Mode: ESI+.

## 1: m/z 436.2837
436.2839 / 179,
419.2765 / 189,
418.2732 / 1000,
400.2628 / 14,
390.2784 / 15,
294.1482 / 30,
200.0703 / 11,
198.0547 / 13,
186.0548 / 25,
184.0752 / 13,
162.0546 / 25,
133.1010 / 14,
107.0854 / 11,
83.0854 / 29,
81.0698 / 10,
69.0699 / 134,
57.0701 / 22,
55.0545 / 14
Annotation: Tentative composition C28H38NO3+. RT 472 s.
Annotated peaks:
  69.0699 = C5H9+
  418.2732 = C28H36NO2+ (loss of H2O)
  436.2839 = C28H38NO3+ precursor

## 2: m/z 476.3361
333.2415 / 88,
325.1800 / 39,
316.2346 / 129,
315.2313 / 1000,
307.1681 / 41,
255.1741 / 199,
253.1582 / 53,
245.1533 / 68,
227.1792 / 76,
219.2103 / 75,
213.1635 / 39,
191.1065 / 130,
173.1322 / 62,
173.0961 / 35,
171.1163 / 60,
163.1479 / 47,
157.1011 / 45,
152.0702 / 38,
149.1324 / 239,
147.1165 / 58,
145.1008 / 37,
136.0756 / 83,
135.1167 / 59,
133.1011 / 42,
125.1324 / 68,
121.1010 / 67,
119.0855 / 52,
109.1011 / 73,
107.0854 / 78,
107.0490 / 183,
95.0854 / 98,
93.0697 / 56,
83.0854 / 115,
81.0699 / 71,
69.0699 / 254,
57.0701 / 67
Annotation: Tentative composition C28H46NO5+. RT 476 s.
Annotated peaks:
  57.0701 = C4H9+
  69.0699 = C5H9+
  81.0699 = C6H9+
  83.0854 = C6H11+
  93.0697 = C7H9+
  95.0854 = C7H11+
  107.0490 = C7H7O+
  107.0854 = C8H11+
  109.1011 = C8H13+
  119.0855 = C9H11+
  125.1324 = C9H17+
  133.1011 = C10H13+
  135.1167 = C10H15+
  147.1165 = C11H15+
  149.1324 = C11H17+
  157.1011 = C12H13+
  163.1479 = C12H19+
  171.1163 = C13H15+
  173.1322 = C13H17+
  191.1065 = C12H15O2+
  219.2103 = C16H27+
  227.1792 = C17H23+
  245.1533 = C16H21O2+
  253.1582 = C18H21O+
  255.1741 = C18H23O+
  315.2313 = C21H31O2+ (loss of C7H15NO3)
  333.2415 = C21H33O3+ (loss of C7H13NO2)

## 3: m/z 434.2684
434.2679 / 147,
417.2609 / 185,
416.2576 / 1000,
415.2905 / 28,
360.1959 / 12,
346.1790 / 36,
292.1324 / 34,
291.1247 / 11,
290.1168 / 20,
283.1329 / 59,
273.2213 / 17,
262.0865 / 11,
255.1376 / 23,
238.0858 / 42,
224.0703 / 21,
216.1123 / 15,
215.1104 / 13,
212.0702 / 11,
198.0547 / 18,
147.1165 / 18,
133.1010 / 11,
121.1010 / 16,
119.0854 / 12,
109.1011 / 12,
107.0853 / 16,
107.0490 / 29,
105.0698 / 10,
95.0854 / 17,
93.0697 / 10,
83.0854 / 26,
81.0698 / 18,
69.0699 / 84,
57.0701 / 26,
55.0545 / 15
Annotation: Ion C28H36NO3+, likely [M+H]+ of C28H35NO3; structure open. RT 482 s.
Annotated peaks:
  69.0699 = C5H9+
  238.0858 = C15H12NO2+ (loss of C13H24O)
  283.1329 = C18H19O3+ (loss of C10H17N)
  416.2576 = C28H34NO2+ (loss of H2O)
  434.2679 = C28H36NO3+ precursor

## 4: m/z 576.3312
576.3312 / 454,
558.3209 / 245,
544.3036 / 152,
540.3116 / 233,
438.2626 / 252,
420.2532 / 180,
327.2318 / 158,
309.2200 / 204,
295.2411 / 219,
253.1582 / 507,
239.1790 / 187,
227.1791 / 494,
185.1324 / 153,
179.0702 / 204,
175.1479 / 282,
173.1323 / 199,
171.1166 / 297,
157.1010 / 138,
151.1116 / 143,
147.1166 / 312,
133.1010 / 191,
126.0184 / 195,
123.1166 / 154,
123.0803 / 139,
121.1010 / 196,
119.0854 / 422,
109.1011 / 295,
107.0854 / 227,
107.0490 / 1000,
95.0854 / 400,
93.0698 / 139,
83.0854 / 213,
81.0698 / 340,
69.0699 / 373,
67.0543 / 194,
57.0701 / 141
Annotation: Precursor ion composition C35H46NO6+; no structure assigned. RT 485 s.
Annotated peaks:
  57.0701 = C4H9+
  67.0543 = C5H7+
  69.0699 = C5H9+
  81.0698 = C6H9+
  83.0854 = C6H11+
  93.0698 = C7H9+
  95.0854 = C7H11+
  107.0490 = C7H7O+
  107.0854 = C8H11+
  109.1011 = C8H13+
  119.0854 = C9H11+
  123.0803 = C8H11O+
  123.1166 = C9H15+
  126.0184 = C5H4NO3+
  133.1010 = C10H13+
  147.1166 = C11H15+
  151.1116 = C10H15O+
  157.1010 = C12H13+
  171.1166 = C13H15+
  173.1323 = C13H17+
  175.1479 = C13H19+
  179.0702 = C10H11O3+
  185.1324 = C14H17+
  227.1791 = C17H23+
  239.1790 = C18H23+
  253.1582 = C18H21O+
  295.2411 = C22H31+
  309.2200 = C22H29O+
  327.2318 = C22H31O2+
  420.2532 = C27H34NO3+ (loss of C8H12O3)
  438.2626 = C27H36NO4+ (loss of C8H10O2)
  540.3116 = C35H42NO4+ (loss of 2 H2O)
  544.3036 = C34H42NO5+ (loss of CH4O)
  558.3209 = C35H44NO5+ (loss of H2O)
  576.3312 = C35H46NO6+ precursor

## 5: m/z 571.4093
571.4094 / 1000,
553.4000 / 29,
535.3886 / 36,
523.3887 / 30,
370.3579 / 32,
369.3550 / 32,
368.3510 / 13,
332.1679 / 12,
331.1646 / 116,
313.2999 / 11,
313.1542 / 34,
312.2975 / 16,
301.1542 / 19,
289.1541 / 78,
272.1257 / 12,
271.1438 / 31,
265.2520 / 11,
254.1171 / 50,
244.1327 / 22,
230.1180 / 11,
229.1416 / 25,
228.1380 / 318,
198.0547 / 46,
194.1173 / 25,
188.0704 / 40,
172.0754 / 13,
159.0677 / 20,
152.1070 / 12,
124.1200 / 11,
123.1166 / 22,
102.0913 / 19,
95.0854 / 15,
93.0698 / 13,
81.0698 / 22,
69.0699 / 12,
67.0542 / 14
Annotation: Precursor ion composition C34H55N2O5+; no structure assigned. RT 492 s.
Annotated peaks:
  67.0542 = C5H7+
  81.0698 = C6H9+
  93.0698 = C7H9+
  95.0854 = C7H11+
  102.0913 = C5H12NO+
  123.1166 = C9H15+
  172.0754 = C11H10NO+
  188.0704 = C11H10NO2+
  194.1173 = C11H16NO2+
  198.0547 = C12H8NO2+
  228.1380 = C15H18NO+
  244.1327 = C15H18NO2+
  254.1171 = C16H16NO2+
  271.1438 = C16H19N2O2+
  289.1541 = C16H21N2O3+
  301.1542 = C17H21N2O3+
  313.1542 = C18H21N2O3+
  331.1646 = C18H23N2O4+
  368.3510 = C23H46NO2+
  370.3579 = C27H46+•
  523.3887 = C33H51N2O3+ (loss of CH4O2)
  535.3886 = C34H51N2O3+ (loss of 2 H2O)
  553.4000 = C34H53N2O4+ (loss of H2O)
  571.4094 = C34H55N2O5+ precursor

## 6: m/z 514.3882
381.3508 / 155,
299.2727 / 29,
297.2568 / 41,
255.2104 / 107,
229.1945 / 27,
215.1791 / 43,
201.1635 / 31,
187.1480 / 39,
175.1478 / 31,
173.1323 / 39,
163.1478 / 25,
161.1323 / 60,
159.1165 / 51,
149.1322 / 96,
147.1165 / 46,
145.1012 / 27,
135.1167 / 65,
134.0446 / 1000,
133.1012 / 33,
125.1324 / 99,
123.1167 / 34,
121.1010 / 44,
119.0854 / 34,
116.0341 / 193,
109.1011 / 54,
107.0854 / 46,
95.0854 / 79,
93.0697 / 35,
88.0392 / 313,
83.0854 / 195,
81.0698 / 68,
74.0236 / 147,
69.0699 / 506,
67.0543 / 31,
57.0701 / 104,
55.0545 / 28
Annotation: The ion is C32H52NO4+. RT 496 s.
Annotated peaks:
  57.0701 = C4H9+
  69.0699 = C5H9+
  74.0236 = C2H4NO2+
  81.0698 = C6H9+
  83.0854 = C6H11+
  88.0392 = C3H6NO2+
  95.0854 = C7H11+
  107.0854 = C8H11+
  109.1011 = C8H13+
  116.0341 = C4H6NO3+
  125.1324 = C9H17+
  134.0446 = C4H8NO4+
  135.1167 = C10H15+
  147.1165 = C11H15+
  149.1322 = C11H17+
  159.1165 = C12H15+
  161.1323 = C12H17+
  215.1791 = C16H23+
  255.2104 = C19H27+
  297.2568 = C22H33+
  381.3508 = C28H45+ (loss of C4H7NO4)

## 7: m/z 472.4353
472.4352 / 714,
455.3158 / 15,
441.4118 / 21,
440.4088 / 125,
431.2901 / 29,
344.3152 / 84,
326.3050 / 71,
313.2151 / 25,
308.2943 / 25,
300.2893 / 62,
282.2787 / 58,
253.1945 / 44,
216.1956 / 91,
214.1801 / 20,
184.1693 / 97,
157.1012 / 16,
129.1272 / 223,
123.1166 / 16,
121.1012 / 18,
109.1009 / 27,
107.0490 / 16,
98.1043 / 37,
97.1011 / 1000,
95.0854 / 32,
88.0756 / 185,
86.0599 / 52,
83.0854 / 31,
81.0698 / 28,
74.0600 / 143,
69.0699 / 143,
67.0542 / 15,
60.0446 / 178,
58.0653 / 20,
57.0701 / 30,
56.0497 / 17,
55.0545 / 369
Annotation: The ion is C28H58NO4+. RT 497 s.
Annotated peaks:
  55.0545 = C4H7+
  60.0446 = C2H6NO+
  69.0699 = C5H9+
  74.0600 = C3H8NO+
  86.0599 = C4H8NO+
  88.0756 = C4H10NO+
  97.1011 = C7H13+
  129.1272 = C8H17O+
  184.1693 = C11H22NO+
  216.1956 = C12H26NO2+
  282.2787 = C18H36NO+ (loss of C10H22O3)
  300.2893 = C18H38NO2+ (loss of C10H20O2)
  326.3050 = C20H40NO2+ (loss of C8H18O2)
  344.3152 = C20H42NO3+ (loss of C8H16O)
  440.4088 = C27H54NO3+ (loss of CH4O)
  472.4352 = C28H58NO4+ precursor

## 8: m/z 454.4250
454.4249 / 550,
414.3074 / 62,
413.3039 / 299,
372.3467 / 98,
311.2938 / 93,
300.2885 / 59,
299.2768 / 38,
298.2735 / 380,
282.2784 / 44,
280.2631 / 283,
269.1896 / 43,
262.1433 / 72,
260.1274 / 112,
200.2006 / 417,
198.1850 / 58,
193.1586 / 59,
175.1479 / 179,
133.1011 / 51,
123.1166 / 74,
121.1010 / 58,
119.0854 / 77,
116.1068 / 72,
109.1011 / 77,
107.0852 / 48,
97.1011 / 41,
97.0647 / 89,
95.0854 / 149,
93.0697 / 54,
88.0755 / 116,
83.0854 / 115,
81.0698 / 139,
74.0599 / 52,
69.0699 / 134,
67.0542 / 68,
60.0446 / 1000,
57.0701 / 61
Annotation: The ion is C28H56NO3+. RT 497 s.
Annotated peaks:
  57.0701 = C4H9+
  60.0446 = C2H6NO+
  67.0542 = C5H7+
  69.0699 = C5H9+
  74.0599 = C3H8NO+
  81.0698 = C6H9+
  83.0854 = C6H11+
  88.0755 = C4H10NO+
  93.0697 = C7H9+
  95.0854 = C7H11+
  97.0647 = C6H9O+
  97.1011 = C7H13+
  107.0852 = C8H11+
  109.1011 = C8H13+
  116.1068 = C6H14NO+
  119.0854 = C9H11+
  123.1166 = C9H15+
  133.1011 = C10H13+
  175.1479 = C13H19+
  193.1586 = C13H21O+
  198.1850 = C12H24NO+
  200.2006 = C12H26NO+
  280.2631 = C18H34NO+ (loss of C10H22O2)
  282.2784 = C18H36NO+ (loss of C10H20O2)
  298.2735 = C18H36NO2+ (loss of C10H20O)
  300.2885 = C18H38NO2+ (loss of C10H18O)
  311.2938 = C20H39O2+ (loss of C8H17NO)
  372.3467 = C22H46NO3+ (loss of C6H10)
  454.4249 = C28H56NO3+ precursor

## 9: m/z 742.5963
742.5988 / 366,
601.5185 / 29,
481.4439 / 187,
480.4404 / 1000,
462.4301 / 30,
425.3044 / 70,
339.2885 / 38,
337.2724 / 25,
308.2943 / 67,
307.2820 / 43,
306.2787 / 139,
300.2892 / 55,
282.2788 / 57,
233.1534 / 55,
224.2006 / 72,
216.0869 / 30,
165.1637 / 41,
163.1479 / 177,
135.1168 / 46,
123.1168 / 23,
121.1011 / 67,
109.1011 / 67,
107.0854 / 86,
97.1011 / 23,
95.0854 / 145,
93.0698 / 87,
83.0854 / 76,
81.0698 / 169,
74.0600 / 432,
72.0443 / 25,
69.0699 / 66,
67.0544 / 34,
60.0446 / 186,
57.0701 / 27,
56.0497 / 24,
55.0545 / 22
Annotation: Tentative composition C46H80NO6+. RT 498 s.
Annotated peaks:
  60.0446 = C2H6NO+
  69.0699 = C5H9+
  74.0600 = C3H8NO+
  81.0698 = C6H9+
  83.0854 = C6H11+
  93.0698 = C7H9+
  95.0854 = C7H11+
  107.0854 = C8H11+
  109.1011 = C8H13+
  135.1168 = C10H15+
  163.1479 = C12H19+
  165.1637 = C12H21+
  224.2006 = C14H26NO+
  233.1534 = C15H21O2+
  282.2788 = C18H36NO+
  300.2892 = C18H38NO2+
  306.2787 = C20H36NO+
  308.2943 = C20H38NO+
  425.3044 = C28H41O3+
  480.4404 = C30H58NO3+
  742.5988 = C46H80NO6+ precursor

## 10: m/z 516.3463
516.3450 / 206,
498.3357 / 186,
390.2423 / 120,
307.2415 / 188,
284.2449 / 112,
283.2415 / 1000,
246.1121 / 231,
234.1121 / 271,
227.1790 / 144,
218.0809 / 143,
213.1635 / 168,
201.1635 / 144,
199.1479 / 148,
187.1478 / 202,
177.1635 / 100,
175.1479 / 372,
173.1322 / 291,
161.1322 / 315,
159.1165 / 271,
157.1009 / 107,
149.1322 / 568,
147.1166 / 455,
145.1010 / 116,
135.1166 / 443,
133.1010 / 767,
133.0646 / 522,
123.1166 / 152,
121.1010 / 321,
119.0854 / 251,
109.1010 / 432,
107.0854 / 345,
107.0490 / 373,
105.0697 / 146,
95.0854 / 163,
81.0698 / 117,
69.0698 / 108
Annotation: Level 4: C34H46NO3+. RT 502 s.
Annotated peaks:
  69.0698 = C5H9+
  81.0698 = C6H9+
  95.0854 = C7H11+
  105.0697 = C8H9+
  107.0490 = C7H7O+
  107.0854 = C8H11+
  109.1010 = C8H13+
  119.0854 = C9H11+
  123.1166 = C9H15+
  133.0646 = C9H9O+
  133.1010 = C10H13+
  135.1166 = C10H15+
  145.1010 = C11H13+
  147.1166 = C11H15+
  149.1322 = C11H17+
  157.1009 = C12H13+
  159.1165 = C12H15+
  161.1322 = C12H17+
  173.1322 = C13H17+
  175.1479 = C13H19+
  177.1635 = C13H21+
  187.1478 = C14H19+
  199.1479 = C15H19+
  201.1635 = C15H21+
  213.1635 = C16H21+
  218.0809 = C12H12NO3+
  227.1790 = C17H23+
  234.1121 = C13H16NO3+
  246.1121 = C14H16NO3+
  283.2415 = C21H31+
  307.2415 = C23H31+
  390.2423 = C26H32NO2+ (loss of C8H14O)
  498.3357 = C34H44NO2+ (loss of H2O)
  516.3450 = C34H46NO3+ precursor

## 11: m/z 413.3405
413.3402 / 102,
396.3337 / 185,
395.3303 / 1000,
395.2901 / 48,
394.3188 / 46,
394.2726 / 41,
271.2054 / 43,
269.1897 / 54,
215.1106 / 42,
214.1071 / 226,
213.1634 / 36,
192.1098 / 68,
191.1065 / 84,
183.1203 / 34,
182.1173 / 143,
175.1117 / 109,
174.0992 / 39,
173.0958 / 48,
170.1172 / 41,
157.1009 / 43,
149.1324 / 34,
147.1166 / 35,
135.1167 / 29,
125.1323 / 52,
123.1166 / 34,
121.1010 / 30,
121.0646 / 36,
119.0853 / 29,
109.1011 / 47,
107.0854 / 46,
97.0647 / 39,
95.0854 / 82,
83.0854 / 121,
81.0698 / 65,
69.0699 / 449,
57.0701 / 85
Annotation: The ion is C28H45O2+. RT 510 s.
Annotated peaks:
  57.0701 = C4H9+
  69.0699 = C5H9+
  81.0698 = C6H9+
  83.0854 = C6H11+
  95.0854 = C7H11+
  107.0854 = C8H11+
  109.1011 = C8H13+
  125.1323 = C9H17+
  157.1009 = C12H13+
  173.0958 = C12H13O+
  175.1117 = C12H15O+
  191.1065 = C12H15O2+
  269.1897 = C19H25O+ (loss of C9H20O)
  271.2054 = C19H27O+ (loss of C9H18O)
  395.3303 = C28H43O+ (loss of H2O)
  413.3402 = C28H45O2+ precursor

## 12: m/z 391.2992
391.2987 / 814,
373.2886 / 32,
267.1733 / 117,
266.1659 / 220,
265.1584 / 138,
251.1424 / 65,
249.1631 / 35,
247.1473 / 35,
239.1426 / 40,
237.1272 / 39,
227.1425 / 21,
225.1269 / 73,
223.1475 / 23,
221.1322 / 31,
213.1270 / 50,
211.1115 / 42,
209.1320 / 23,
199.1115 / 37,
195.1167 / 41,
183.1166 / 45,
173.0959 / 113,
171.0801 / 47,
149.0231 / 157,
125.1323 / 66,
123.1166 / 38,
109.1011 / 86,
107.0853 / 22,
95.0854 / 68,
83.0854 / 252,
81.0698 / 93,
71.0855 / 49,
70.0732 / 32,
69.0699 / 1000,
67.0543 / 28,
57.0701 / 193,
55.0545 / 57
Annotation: Tentative composition C28H39O+. This ion alone may not settle the call. RT 511 s.
Annotated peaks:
  55.0545 = C4H7+
  57.0701 = C4H9+
  69.0699 = C5H9+
  71.0855 = C5H11+
  81.0698 = C6H9+
  83.0854 = C6H11+
  95.0854 = C7H11+
  109.1011 = C8H13+
  125.1323 = C9H17+
  171.0801 = C12H11O+
  173.0959 = C12H13O+
  183.1166 = C14H15+
  195.1167 = C15H15+ (loss of C13H24O)
  211.1115 = C15H15O+ (loss of C13H24)
  213.1270 = C15H17O+ (loss of C13H22)
  225.1269 = C16H17O+ (loss of C12H22)
  251.1424 = C18H19O+ (loss of C10H20)
  265.1584 = C19H21O+ (loss of C9H18)
  266.1659 = C19H22O+•
  267.1733 = C19H23O+ (loss of C9H16)
  391.2987 = C28H39O+ precursor

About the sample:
Sample origin: Alternaria
MS platform: Q Exactive
Run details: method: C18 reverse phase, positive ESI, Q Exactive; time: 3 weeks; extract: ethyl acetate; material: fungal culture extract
Study: Chemical and Genetic Fungal Diversity
MassIVE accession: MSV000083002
